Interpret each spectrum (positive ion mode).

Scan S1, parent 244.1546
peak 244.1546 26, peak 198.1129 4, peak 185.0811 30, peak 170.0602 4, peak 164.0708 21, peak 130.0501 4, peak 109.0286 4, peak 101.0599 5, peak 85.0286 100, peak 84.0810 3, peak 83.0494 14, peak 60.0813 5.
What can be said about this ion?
[M+H]+ of CAR 5:1, C12H21NO4 (rule-based lipid annotation). Retention time: 1.2 min.
Peak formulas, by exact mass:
  60.0813 C3H10N+
  83.0494 C5H7O+
  85.0286 C4H5O2+
  101.0599 C5H9O2+
  164.0708 C9H10NO2+ loss of C3H12O2
  185.0811 C9H13O4+ loss of C3H9N
  198.1129 C10H16NO3+ loss of C2H6O
  244.1546 precursor

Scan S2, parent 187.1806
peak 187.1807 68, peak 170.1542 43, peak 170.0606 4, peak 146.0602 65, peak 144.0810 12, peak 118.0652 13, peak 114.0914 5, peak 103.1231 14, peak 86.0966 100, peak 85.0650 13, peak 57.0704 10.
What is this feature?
C10H23N2O+; most likely C10H22N2O as [M+H]+. No structure assigned. Retention time: 1.3 min.
Peak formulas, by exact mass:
  57.0704 C4H9+
  85.0650 C5H9O+
  86.0966 C5H12N+
  103.1231 C5H15N2+ loss of C5H8O
  114.0914 C6H12NO+ loss of C4H11N
  170.1542 C10H20NO+ loss of NH3
  187.1807 precursor
Possible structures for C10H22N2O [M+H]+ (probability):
  C5:0 Cadaverine, CCCCC(=O)NCCCCCN (in silico) (8%)
  N-(5-aminopentyl)-3-methylbutanamide, CC(C)CC(=O)NCCCCCN (in silico) (4%)
  other (88%)

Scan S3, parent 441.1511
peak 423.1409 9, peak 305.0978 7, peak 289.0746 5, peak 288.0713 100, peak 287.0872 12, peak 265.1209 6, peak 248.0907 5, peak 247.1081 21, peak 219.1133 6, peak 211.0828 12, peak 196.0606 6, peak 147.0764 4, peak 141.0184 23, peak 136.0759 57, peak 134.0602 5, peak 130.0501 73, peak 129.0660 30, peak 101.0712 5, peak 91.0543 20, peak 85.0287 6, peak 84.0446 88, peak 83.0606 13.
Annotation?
C19H25N2O10+; most likely C19H24N2O10 as [M+H]+. No structure assigned. Retention time: 1.3 min.
Peak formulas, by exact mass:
  83.0606 C4H7N2+
  84.0446 C4H6NO+
  85.0287 C4H5O2+
  91.0543 C7H7+
  101.0712 C4H9N2O+
  129.0660 C5H9N2O2+
  130.0501 C5H8NO3+
  134.0602 C8H8NO+
  136.0759 C8H10NO+
  141.0184 C6H5O4+
  147.0764 C5H11N2O3+
  196.0606 C9H10NO4+
  219.1133 C12H15N2O2+
  247.1081 C13H15N2O3+
  248.0907 C13H14NO4+
  287.0872 C11H15N2O7+
  288.0713 C11H14NO8+
  305.0978 C11H17N2O8+
  423.1409 C19H23N2O9+ loss of H2O
Possible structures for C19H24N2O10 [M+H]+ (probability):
  NC(=O)CCC(NC(=O)Cc1ccccc1)C(=O)OC1OC(C(=O)O)C(O)C(O)C1O (in silico) (13%)
  other (87%)

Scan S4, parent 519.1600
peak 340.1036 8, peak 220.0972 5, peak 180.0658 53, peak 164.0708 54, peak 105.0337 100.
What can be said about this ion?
Unknown. Retention time: 1.3 min.

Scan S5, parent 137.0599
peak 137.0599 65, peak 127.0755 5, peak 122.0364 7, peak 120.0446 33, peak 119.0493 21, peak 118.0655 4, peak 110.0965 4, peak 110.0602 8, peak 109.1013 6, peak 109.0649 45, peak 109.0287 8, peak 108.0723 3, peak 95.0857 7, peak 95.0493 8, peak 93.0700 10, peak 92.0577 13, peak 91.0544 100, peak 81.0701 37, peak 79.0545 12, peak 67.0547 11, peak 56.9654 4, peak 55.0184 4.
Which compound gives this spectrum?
The ion is C8H9O2+. May be an in-source fragment. Retention time: 1.3 min.
Peak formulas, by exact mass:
  67.0547 C5H7+ loss of C3H2O2
  79.0545 C6H7+ loss of C2H2O2
  81.0701 C6H9+ loss of C2O2
  91.0544 C7H7+ loss of CH2O2
  93.0700 C7H9+ loss of CO2
  95.0493 C6H7O+ loss of C2H2O
  109.0287 C6H5O2+ loss of C2H4
  109.0649 C7H9O+ loss of CO
  119.0493 C8H7O+ loss of H2O
  137.0599 precursor

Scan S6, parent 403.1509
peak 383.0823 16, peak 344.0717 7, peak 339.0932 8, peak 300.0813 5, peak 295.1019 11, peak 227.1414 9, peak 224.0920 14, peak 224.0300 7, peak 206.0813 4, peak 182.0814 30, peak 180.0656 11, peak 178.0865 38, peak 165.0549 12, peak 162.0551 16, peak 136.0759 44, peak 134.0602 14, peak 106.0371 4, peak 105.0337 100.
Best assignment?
No annotation. Retention time: 1.4 min.

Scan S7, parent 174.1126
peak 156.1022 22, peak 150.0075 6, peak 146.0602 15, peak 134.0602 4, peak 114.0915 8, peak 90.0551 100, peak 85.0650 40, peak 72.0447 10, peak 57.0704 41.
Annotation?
C8H16NO3+; most likely C8H15NO3 as [M+H]+. No structure assigned. Retention time: 1.4 min.
Peak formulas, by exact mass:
  57.0704 C4H9+
  72.0447 C3H6NO+
  85.0650 C5H9O+ loss of C3H7NO2
  90.0551 C3H8NO2+ loss of C5H8O
  114.0915 C6H12NO+ loss of C2H4O2
  156.1022 C8H14NO2+ loss of H2O

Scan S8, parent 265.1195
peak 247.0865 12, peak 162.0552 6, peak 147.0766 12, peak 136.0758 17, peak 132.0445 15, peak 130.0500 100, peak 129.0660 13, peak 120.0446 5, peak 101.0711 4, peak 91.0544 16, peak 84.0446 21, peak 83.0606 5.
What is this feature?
[M+H]+ of Phenylacetylglutamine (C13H16N2O4); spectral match. NC(=O)CCC(NC(=O)Cc1ccccc1)C(=O)O. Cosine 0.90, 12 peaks. Retention time: 1.4 min.
Peak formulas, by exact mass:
  83.0606 C4H7N2+
  84.0446 C4H6NO+
  91.0544 C7H7+ benzyl/tropylium
  101.0711 C4H9N2O+
  129.0660 C5H9N2O2+
  130.0500 C5H8NO3+ (*C(CCC(N)=O)C(=O)O)
  136.0758 C8H10NO+ (*NC(=O)Cc1ccccc1)
  147.0766 C5H11N2O3+ (*NC(CCC(N)=O)C(=O)O)

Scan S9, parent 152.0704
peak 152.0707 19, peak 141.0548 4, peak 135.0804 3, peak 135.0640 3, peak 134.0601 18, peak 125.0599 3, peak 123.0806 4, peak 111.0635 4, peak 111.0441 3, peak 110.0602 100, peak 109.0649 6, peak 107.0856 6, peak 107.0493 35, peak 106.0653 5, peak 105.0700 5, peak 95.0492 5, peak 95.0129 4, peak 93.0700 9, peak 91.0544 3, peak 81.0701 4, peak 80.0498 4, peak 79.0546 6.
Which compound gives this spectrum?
The ion is C8H10NO2+. Retention time: 1.4 min.
Peak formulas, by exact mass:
  79.0546 C6H7+ loss of C2H3NO2
  80.0498 C5H6N+ loss of C3H4O2
  81.0701 C6H9+ loss of C2HNO2
  93.0700 C7H9+ loss of CHNO2
  95.0492 C6H7O+ loss of C2H3NO
  106.0653 C7H8N+ loss of CH2O2
  107.0493 C7H7O+ loss of CH3NO
  109.0649 C7H9O+ loss of HNCO
  110.0602 C6H8NO+ loss of C2H2O
  134.0601 C8H8NO+ loss of H2O
  152.0707 precursor

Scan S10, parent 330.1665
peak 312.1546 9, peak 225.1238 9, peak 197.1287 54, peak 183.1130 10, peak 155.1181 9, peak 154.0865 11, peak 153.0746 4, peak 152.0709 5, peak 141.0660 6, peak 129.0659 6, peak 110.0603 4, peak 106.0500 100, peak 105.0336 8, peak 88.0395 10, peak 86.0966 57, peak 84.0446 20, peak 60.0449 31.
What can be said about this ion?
The ion is C14H24N3O6+. Retention time: 1.4 min.
Peak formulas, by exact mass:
  60.0449 C2H6NO+
  84.0446 C4H6NO+
  86.0966 C5H12N+
  88.0395 C3H6NO2+
  105.0336 C7H5O+
  106.0500 C3H8NO3+
  129.0659 C5H9N2O2+
  141.0660 C6H9N2O2+
  152.0709 C8H10NO2+
  154.0865 C8H12NO2+
  155.1181 C8H15N2O+
  183.1130 C9H15N2O2+
  197.1287 C10H17N2O2+
  225.1238 C11H17N2O3+
  312.1546 C14H22N3O5+ loss of H2O
Possible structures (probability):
  Glu-Leu-Ser, CC(C)CC(NC(=O)C(N)CCC(=O)O)C(=O)NC(CO)C(=O)O as [M+H-H2O]+ (12%)
  CC(C)CC(NC(=O)C1CCC(=O)N1)C(=O)NC(CO)C(=O)O as [M+H]+ (in silico) (7%)
  Glu-Ile-Ser, CCC(C)C(NC(=O)C(N)CCC(=O)O)C(=O)NC(CO)C(=O)O as [M+H-H2O]+ (4%)
  other (77%)

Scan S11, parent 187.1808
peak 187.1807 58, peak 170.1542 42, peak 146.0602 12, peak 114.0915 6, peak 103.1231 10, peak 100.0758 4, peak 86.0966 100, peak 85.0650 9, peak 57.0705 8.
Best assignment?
C10H23N2O+; most likely C10H22N2O as [M+H]+. No structure assigned. Retention time: 1.5 min.
Peak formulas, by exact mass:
  57.0705 C4H9+
  85.0650 C5H9O+
  86.0966 C5H12N+
  100.0758 C5H10NO+ loss of C5H13N
  103.1231 C5H15N2+ loss of C5H8O
  114.0915 C6H12NO+ loss of C4H11N
  170.1542 C10H20NO+ loss of NH3
  187.1807 precursor
Possible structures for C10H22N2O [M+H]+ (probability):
  C5:0 Cadaverine, CCCCC(=O)NCCCCCN (in silico) (6%)
  N-(5-aminopentyl)-3-methylbutanamide, CC(C)CC(=O)NCCCCCN (in silico) (5%)
  other (89%)

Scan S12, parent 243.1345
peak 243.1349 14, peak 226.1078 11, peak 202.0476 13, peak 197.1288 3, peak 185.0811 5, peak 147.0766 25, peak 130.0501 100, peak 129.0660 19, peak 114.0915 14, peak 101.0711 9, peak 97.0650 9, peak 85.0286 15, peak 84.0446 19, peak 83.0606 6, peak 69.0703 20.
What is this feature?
C11H19N2O4+; most likely C11H18N2O4 as [M+H]+. No structure assigned. Retention time: 1.5 min.
Peak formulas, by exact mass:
  69.0703 C5H9+
  83.0606 C4H7N2+
  84.0446 C4H6NO+
  85.0286 C4H5O2+
  97.0650 C6H9O+
  101.0711 C4H9N2O+
  114.0915 C6H12NO+
  129.0660 C5H9N2O2+
  130.0501 C5H8NO3+
  147.0766 C5H11N2O3+ loss of C6H8O
  185.0811 C9H13O4+ loss of C2H6N2
  226.1078 C11H16NO4+ loss of NH3
  243.1349 precursor

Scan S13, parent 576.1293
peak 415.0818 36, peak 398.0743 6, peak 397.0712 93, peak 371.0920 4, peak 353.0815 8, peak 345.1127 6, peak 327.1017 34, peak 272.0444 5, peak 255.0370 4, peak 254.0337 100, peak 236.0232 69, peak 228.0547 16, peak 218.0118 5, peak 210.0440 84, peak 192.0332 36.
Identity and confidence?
No confident match or formula. Retention time: 1.5 min.

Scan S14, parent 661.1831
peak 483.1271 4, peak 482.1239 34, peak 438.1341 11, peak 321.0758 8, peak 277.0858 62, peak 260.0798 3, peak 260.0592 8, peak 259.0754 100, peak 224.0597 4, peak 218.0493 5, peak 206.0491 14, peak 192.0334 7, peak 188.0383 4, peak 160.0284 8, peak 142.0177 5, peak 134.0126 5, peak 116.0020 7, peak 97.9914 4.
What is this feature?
Unassigned. Retention time: 1.5 min.

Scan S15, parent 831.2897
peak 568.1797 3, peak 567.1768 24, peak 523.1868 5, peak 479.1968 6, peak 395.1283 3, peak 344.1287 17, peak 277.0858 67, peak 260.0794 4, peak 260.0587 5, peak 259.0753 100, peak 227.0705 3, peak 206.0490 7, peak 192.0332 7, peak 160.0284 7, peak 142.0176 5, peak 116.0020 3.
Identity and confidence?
No confident match or formula. Retention time: 1.5 min.

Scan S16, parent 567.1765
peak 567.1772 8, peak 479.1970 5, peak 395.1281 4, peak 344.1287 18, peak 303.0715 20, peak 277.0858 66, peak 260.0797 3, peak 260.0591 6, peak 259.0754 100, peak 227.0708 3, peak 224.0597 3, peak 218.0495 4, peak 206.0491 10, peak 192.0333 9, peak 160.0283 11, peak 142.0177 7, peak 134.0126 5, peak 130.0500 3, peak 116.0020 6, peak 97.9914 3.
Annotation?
Not annotated. Retention time: 1.5 min.

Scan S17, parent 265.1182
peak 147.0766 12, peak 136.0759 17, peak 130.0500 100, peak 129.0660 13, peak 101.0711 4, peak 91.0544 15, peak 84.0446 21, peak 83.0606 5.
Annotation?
Level 2: Phenylacetylglutamine | C13H16N2O4 | [M+H]+ | NC(=O)CCC(NC(=O)Cc1ccccc1)C(=O)O. Retention time: 1.5 min.
Peak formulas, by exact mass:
  83.0606 C4H7N2+
  84.0446 C4H6NO+
  91.0544 C7H7+ benzyl/tropylium
  101.0711 C4H9N2O+
  129.0660 C5H9N2O2+
  130.0500 C5H8NO3+ (*C(CCC(N)=O)C(=O)O)
  136.0759 C8H10NO+ (*NC(=O)Cc1ccccc1)
  147.0766 C5H11N2O3+ (*NC(CCC(N)=O)C(=O)O)

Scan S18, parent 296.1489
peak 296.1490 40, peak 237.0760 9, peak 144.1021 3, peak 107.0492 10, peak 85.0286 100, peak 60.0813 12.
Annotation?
The ion is C15H22NO5+. Retention time: 1.6 min.
Peak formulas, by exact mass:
  60.0813 C3H10N+
  85.0286 C4H5O2+
  107.0492 C7H7O+
  237.0760 C12H13O5+ loss of C3H9N
  296.1490 precursor
Possible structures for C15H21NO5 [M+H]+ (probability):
  4-hydroxyphenylacetoylcarnitine, C[N+](C)(C)CC(CC(=O)[O-])OC(=O)Cc1ccc(O)cc1 (28%)
  C[N+](C)(C)CC(CC(=O)[O-])OC(=O)Cc1cccc(O)c1 (in silico) (3%)
  other (69%)

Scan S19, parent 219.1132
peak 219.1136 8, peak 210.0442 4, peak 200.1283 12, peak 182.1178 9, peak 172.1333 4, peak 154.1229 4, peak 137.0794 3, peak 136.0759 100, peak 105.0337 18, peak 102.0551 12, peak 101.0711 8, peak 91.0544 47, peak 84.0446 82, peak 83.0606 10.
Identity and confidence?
C12H15N2O2+; most likely C12H14N2O2 as [M+H]+. No structure assigned. Retention time: 1.6 min.
Peak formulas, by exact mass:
  83.0606 C4H7N2+
  84.0446 C4H6NO+
  91.0544 C7H7+
  101.0711 C4H9N2O+
  102.0551 C4H8NO2+
  105.0337 C7H5O+
  136.0759 C8H10NO+ loss of C4H5NO
  219.1136 precursor

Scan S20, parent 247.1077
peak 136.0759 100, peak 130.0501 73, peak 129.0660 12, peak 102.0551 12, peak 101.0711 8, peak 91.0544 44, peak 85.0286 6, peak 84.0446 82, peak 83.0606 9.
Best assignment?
Best structure, with high confidence: Phenylacetylglutamine, NC(=O)CCC(NC(=O)Cc1ccccc1)C(=O)O (C13H16N2O4, [M+H-H2O]+). Class: Carboxylic acids and derivatives. Retention time: 1.6 min.
Peak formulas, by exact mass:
  83.0606 C4H7N2+
  84.0446 C4H6NO+
  85.0286 C4H5O2+
  91.0544 C7H7+ benzyl/tropylium
  101.0711 C4H9N2O+
  102.0551 C4H8NO2+
  129.0660 C5H9N2O2+
  130.0501 C5H8NO3+ (*C(CCC(N)=O)C(=O)O)
  136.0759 C8H10NO+ (*NC(=O)Cc1ccccc1)
Possible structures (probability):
  Phenylacetylglutamine, NC(=O)CCC(NC(=O)Cc1ccccc1)C(=O)O as [M+H-H2O]+ (90%)
  Antineoplaston A10, O=C1CCC(NC(=O)Cc2ccccc2)C(=O)N1 as [M+H]+ (7%)
  other (3%)

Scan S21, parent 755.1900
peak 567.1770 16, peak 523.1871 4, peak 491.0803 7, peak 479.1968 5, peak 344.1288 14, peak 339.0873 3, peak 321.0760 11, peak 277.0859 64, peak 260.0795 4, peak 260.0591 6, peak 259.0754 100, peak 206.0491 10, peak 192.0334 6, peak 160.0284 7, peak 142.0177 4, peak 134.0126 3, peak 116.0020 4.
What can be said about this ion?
Unassigned. Retention time: 1.6 min.

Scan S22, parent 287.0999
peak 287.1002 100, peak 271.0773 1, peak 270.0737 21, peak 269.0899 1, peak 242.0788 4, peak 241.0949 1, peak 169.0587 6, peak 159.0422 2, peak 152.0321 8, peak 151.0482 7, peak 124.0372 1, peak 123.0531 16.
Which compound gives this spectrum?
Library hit: Phenylacetylglutamine; C13H16N2O4; [M+Na]+; C(=O)(Cc1ccccc1)NC(CCC(N)=O)C(=O)O. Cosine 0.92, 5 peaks. Retention time: 1.6 min.
Peak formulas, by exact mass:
  123.0531 C4H8N2NaO+
  151.0482 C5H8N2NaO2+
  152.0321 C5H7NNaO3+
  169.0587 C5H10N2NaO3+
  270.0737 C13H13NNaO4+ loss of NH3
  287.1002 precursor

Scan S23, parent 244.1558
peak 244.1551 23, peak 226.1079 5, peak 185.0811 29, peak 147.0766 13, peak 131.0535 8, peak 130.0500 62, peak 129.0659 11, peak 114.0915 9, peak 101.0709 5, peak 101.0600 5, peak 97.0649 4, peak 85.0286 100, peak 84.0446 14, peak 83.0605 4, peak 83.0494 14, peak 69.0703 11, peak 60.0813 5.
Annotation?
The ion is C12H22NO4+. Class: Fatty Acyls. Retention time: 1.7 min.
Peak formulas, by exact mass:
  60.0813 C3H10N+
  69.0703 C5H9+
  83.0494 C5H7O+
  84.0446 C4H6NO+
  85.0286 C4H5O2+
  97.0649 C6H9O+
  101.0600 C5H9O2+
  114.0915 C6H12NO+
  130.0500 C5H8NO3+
  185.0811 C9H13O4+ loss of C3H9N
  244.1551 precursor

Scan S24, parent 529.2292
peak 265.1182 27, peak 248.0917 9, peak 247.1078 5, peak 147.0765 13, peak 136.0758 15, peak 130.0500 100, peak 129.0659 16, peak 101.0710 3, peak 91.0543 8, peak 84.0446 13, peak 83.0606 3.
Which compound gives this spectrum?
The ion is C26H33N4O8+. Retention time: 1.7 min.
Peak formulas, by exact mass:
  84.0446 C4H6NO+
  91.0543 C7H7+
  129.0659 C5H9N2O2+
  130.0500 C5H8NO3+
  136.0758 C8H10NO+
  147.0765 C5H11N2O3+
  247.1078 C13H15N2O3+
  248.0917 C13H14NO4+
  265.1182 C13H17N2O4+
Possible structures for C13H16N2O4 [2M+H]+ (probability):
  Phenylacetylglutamine, NC(=O)CCC(NC(=O)Cc1ccccc1)C(=O)O (30%)
  other (70%)

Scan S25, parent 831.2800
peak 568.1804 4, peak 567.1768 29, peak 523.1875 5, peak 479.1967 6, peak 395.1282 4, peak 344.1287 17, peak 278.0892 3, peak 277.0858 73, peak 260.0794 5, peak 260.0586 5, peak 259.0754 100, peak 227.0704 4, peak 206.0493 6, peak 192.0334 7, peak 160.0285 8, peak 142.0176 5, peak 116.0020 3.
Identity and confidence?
Not annotated. Retention time: 1.7 min.

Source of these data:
Source: Homo sapiens
MS platform: Q Exactive
Method: C18 positive ESI, Q Exactive
Extract: methanol
Material: urine
Clinical group: healthy
Dataset: Amerindians UrbanizationGradient
Repository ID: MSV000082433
